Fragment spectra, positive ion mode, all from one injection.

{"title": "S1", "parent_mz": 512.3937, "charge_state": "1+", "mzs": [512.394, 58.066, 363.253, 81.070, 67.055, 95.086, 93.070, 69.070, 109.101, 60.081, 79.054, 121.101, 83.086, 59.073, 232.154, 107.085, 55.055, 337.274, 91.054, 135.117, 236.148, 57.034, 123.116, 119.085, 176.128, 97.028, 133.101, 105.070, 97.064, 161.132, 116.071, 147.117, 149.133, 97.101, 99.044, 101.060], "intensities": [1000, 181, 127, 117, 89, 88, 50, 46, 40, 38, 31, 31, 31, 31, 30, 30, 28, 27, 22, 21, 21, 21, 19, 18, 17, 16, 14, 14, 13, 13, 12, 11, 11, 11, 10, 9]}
Level 3: LDGTS 19:2 | C29H53NO6 | [M+H]+. Retention time: 6.8 min.

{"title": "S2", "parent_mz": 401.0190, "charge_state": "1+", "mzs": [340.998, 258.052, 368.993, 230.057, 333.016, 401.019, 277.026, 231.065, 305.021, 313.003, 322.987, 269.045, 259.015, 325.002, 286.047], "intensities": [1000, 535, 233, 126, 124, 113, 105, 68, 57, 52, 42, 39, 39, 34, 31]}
Likely formula C17H14Cl2O7 ([M+H]+, ion C17H15Cl2O7+). Retention time: 6.2 min.

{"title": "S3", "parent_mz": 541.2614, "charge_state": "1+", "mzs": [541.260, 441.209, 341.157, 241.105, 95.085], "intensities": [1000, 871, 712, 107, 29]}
Likely formula C25H42O11 ([M+Na]+, ion C25H42NaO11+). Class: Carboxylic acids and derivatives. Retention time: 6.6 min.
Possible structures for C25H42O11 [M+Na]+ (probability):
  14% CC(C)C(O)C(=O)OC(C(=O)OC(C(=O)OC(C(=O)OC(C(=O)O)C(C)C)C(C)C)C(C)C)C(C)C (in silico)
  86% something else

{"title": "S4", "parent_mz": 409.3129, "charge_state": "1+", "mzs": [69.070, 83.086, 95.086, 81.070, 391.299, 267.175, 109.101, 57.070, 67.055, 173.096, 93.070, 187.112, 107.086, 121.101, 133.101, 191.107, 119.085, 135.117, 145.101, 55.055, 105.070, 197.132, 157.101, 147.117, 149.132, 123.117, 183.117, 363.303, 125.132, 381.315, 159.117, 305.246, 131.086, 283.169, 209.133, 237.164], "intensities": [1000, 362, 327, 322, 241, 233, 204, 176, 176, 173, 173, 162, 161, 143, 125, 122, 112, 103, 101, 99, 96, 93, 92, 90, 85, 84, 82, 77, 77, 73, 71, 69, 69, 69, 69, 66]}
Formula only (level 4): ion C23H39F2N4+; adduct uncertain. Retention time: 7.3 min.

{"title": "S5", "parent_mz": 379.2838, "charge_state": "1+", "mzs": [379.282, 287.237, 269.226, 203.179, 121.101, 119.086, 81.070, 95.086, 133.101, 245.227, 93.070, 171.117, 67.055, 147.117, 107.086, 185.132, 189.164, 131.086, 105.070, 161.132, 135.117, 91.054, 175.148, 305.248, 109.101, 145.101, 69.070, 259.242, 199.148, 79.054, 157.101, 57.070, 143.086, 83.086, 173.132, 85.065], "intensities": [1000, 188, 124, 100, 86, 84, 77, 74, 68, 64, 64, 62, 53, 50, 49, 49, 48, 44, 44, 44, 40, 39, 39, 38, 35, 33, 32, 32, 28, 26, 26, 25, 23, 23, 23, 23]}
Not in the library, but it fragments like MG 18:3 offset by +26.0157 = +C2H2. Ion C23H39O4+, neutral C23H38O4. The scaffold is a hypothesis. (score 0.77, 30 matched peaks). Retention time: 7.3 min.

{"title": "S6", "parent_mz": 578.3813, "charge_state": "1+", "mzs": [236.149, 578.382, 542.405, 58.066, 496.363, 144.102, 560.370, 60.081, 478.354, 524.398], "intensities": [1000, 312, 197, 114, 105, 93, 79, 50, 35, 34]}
Formula only (level 4): C29H56NO8P, [M+H]+. Retention time: 6.5 min.

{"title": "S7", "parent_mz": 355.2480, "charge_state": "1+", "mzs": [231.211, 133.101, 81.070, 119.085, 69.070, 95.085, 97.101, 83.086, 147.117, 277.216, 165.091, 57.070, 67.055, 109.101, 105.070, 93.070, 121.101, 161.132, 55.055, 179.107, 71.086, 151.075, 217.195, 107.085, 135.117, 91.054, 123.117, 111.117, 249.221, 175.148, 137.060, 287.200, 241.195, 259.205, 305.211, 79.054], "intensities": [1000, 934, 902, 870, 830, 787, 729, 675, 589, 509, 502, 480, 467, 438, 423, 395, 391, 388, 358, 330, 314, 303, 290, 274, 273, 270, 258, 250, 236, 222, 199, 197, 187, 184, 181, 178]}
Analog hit: Nephromopsic acid | CCCCCCCCCCCCCC1OC(=O)C(C)C1C(=O)O | [M+CH3OH+H]+ | delta -4.0313 | -H4. Formula C19H30O4, [M+CH3OH+H]+. The scaffold is a hypothesis. Retention time: 7.1 min.

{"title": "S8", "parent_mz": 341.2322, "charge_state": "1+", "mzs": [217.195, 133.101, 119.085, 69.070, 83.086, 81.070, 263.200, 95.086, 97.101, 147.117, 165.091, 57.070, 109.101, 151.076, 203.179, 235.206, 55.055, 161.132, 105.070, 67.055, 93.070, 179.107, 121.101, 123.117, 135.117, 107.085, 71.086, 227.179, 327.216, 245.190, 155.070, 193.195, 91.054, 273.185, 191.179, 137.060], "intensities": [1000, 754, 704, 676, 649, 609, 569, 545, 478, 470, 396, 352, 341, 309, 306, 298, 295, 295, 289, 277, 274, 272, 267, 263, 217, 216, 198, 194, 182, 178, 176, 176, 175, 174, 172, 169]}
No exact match. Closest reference: Acaranoic acid, CCCCCCCCCCC1CC(C(=O)O)C(C)C(=O)O1 ([M+H]+ 299.2217), shifted by +42.0106 (+C2H2O). That gives C19H32O5 ([M+H]+). Likely change: an acetyl group added. The scaffold is a hypothesis. Retention time: 6.8 min.

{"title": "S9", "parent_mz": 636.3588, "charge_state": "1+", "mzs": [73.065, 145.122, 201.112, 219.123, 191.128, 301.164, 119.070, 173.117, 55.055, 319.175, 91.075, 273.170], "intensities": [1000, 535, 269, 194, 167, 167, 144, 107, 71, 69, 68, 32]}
Likely formula C30H50O13 ([M+NH4]+, ion C30H54NO13+). Retention time: 7.2 min.

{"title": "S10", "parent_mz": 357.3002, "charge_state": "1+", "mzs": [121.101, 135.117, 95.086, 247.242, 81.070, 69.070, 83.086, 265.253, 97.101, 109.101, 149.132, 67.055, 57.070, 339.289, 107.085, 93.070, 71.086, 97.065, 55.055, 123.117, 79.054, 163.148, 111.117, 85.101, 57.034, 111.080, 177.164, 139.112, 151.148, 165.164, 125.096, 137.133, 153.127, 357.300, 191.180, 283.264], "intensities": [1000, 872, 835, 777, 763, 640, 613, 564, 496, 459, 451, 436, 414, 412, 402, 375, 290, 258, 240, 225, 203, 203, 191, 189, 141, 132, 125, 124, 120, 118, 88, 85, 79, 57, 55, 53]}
Ion formula C21H41O4+; adduct and structure open. Class: Glycerolipids. Retention time: 6.3 min.

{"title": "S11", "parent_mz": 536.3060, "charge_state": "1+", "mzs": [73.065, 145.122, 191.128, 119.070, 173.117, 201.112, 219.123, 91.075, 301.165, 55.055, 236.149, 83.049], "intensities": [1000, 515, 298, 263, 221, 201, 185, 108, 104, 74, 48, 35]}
Likely formula C25H42O11 ([M+NH4]+, ion C25H46NO11+). Class: Carboxylic acids and derivatives. Another ion of the same compound would help confirm this. Retention time: 6.6 min.

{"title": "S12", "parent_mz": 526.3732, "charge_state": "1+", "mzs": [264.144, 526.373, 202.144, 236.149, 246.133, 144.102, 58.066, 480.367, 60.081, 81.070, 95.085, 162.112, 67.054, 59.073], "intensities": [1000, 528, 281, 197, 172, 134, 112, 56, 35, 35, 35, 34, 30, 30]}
Ion formula probably C29H52NO7+. Another ion of the same compound would help confirm this. Retention time: 6.8 min.

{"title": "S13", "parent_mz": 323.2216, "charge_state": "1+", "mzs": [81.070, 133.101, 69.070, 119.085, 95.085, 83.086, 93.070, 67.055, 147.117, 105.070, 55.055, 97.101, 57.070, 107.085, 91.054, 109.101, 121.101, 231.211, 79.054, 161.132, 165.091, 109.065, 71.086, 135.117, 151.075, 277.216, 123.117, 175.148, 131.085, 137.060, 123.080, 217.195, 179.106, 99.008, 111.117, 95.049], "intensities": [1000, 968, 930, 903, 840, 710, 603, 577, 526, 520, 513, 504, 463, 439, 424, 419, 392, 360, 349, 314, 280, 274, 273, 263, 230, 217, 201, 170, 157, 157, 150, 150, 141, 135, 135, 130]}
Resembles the [M+H]+ spectrum of FA 20:3;O2 (m/z 339.2530); the precursor differs by -CH4. Likely C19H30O4, observed as [M+H]+. The formula is firmer than the structure. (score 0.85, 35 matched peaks). Retention time: 7.1 min.

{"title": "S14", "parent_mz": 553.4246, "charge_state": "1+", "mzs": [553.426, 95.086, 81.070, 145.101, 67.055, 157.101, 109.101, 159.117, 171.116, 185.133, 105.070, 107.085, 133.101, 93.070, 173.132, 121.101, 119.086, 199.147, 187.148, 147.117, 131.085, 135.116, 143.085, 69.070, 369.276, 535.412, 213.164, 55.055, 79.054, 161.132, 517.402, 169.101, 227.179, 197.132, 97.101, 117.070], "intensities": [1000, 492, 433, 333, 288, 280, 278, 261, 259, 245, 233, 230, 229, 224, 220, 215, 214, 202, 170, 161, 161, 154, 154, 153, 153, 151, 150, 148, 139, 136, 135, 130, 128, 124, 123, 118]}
Ion formula probably C36H57O4+. Retention time: 6.1 min.

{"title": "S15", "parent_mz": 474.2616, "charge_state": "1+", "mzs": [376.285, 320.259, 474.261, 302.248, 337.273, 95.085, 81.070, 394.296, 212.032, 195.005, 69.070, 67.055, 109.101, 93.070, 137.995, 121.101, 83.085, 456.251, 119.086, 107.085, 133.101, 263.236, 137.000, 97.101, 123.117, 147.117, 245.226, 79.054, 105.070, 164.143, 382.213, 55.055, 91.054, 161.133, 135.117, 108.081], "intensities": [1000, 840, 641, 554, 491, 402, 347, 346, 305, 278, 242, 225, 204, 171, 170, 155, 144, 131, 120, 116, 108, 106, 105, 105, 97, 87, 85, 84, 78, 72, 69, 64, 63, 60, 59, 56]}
Ion formula probably C23H41NO7P+. Retention time: 6.5 min.

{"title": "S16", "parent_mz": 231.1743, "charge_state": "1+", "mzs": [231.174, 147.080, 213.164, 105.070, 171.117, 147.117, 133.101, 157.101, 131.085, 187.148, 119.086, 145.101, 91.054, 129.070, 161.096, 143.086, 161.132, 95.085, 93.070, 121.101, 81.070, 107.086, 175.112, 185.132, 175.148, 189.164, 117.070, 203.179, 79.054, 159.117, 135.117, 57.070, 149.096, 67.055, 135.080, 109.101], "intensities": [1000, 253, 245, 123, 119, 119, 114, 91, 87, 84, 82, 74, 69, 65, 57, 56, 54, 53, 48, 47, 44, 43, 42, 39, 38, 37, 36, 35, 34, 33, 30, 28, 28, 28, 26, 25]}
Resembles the [M+H-H2O]+ spectrum of 2-Methyl-6-methylidene-9-propan-2-yl-11-oxatricyclo[6.2.1.01,5]undecan-8-ol (C=C1CC2(O)OC3(CC2C(C)C)C(C)CCC13, m/z 219.1743); the precursor differs by +C. That gives C16H23O+. Treat the relationship as a lead only. Retention time: 6.1 min.

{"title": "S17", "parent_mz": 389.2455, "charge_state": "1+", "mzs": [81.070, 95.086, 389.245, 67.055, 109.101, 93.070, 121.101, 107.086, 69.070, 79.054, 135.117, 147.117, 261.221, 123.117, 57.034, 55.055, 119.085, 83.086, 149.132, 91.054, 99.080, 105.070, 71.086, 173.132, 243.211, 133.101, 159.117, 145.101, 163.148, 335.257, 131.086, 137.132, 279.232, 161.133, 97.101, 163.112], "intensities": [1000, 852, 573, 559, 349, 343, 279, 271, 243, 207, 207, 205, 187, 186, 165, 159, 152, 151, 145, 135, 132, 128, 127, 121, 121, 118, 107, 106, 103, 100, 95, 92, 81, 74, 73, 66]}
Formula C22H38O3 ([M+K]+), rings plus double bonds: 4. No structure assigned. Retention time: 6.2 min.

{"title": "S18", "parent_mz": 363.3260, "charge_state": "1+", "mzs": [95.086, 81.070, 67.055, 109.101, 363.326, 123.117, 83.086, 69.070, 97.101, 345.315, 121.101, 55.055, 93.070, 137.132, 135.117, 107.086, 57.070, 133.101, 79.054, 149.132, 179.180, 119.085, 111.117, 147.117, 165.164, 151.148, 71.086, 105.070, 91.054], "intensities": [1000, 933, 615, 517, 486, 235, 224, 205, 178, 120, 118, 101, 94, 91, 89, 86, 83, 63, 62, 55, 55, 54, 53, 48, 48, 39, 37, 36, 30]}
Ion formula C24H43O2+; adduct and structure open. Class: Fatty Acyls. Retention time: 6.2 min.

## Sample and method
Source given for the study: environmental samples
MS platform: Q Exactive
Method: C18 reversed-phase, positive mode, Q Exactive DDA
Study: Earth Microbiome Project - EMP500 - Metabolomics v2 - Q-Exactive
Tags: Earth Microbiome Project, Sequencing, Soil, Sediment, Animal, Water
